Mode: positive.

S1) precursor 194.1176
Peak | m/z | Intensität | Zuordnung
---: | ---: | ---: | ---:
1 | 58.0656 | 18.7 | C3H8N+
2 | 107.0490 | 3.9 | C7H7O+ (loss of C4H9NO)
3 | 135.0440 | 61.5 | C8H7O2+ (loss of C3H9N)
4 | 194.1175 | 100.0 | C11H16NO2+ precursor
ID: Composition C11H16NO2+; not identified further. Possibly formed in the source. (p = 1.00). RT = 611 s

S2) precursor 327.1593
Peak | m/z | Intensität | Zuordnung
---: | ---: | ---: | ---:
1 | 121.0647 | 3.5 | 
2 | 133.0641 | 4.1 | C9H9O+
3 | 133.1011 | 4.1 | C10H13+
4 | 135.0798 | 3.9 | 
5 | 159.0808 | 3.3 | 
6 | 207.1169 | 6.1 | C16H15+
7 | 210.1041 | 4.1 | 
8 | 211.0759 | 4.7 | C14H11O2+
9 | 211.1111 | 6.2 | C15H15O+
10 | 225.0918 | 4.7 | C15H13O2+
11 | 225.1264 | 7.5 | C16H17O+
12 | 235.1116 | 5.0 | C17H15O+ (loss of C3H8O3)
13 | 238.0988 | 7.7 | 
14 | 239.1093 | 4.2 | 
15 | 239.1410 | 3.9 | 
16 | 253.1219 | 61.4 | C17H17O2+ (loss of C3H6O2)
17 | 267.1375 | 3.5 | 
18 | 281.1527 | 5.0 | C19H21O2+ (loss of CH2O2)
19 | 285.1483 | 100.0 | C18H21O3+ (loss of C2H2O)
20 | 299.1649 | 4.0 | 
21 | 309.1476 | 5.4 | C20H21O3+ (loss of H2O)
22 | 327.1589 | 69.5 | C20H23O4+ precursor
ID: Composition C20H23O4+; not identified further. (p = 0.99). RT = 673 s

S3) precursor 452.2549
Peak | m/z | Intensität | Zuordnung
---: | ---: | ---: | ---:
1 | 56.0500 | 12.4 | C3H6N+
2 | 76.0977 | 3.5 | 
3 | 83.9212 | 4.0 | 
4 | 86.0966 | 23.5 | C5H12N+
5 | 120.8470 | 4.3 | 
6 | 160.1120 | 100.0 | C11H14N+
7 | 188.1071 | 46.3 | C12H14NO+
8 | 265.1542 | 8.1 | C14H21N2O3+
9 | 328.6710 | 4.3 | 
10 | 332.7928 | 4.7 | 
ID: Likely formula C26H33N3O4 ([M+H]+, ion C26H34N3O4+). (p = 0.97). RT = 678 s

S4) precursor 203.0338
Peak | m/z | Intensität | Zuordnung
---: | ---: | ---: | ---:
1 | 131.0491 | 5.1 | C9H7O+ (loss of C2O3)
2 | 147.0440 | 17.8 | C9H7O2+ (loss of C2O2)
3 | 159.0440 | 3.5 | C10H7O2+ (loss of CO2)
4 | 175.0389 | 11.2 | C10H7O3+ (loss of CO)
5 | 203.0337 | 100.0 | C11H7O4+ precursor
ID: Likely formula C11H6O4 ([M+H]+, ion C11H7O4+). (p = 0.99). RT = 843 s.
Chance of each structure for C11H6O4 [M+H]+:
Bergaptol, O=c1ccc2c(O)c3ccoc3cc2o1: 0.10
Isobergaptol, O=c1ccc2c(O)cc3occc3c2o1: 0.09
O=c1ccc2cc3c(cc2o1)OC1OC31: 0.07
Heratomol, O=c1ccc2cc(O)c3occc3c2o1: 0.03
not listed: 0.71

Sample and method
MS platform: Q Exactive
Study design: A mixture of natural products from an NIH library was exposed to UV light and compared with the unexposed mixture. Acetonitrile solvent blanks were run alongside. The aim is to track photochemical transformation of the compounds.
Preparation in this study: Natural product library mixture, with and without UV exposure, analysed by LC-MS on a Q Exactive.
Treatment: no UV (control)
Material: natural products mixture
Project: NIH Natural products mixture exposed to UV light
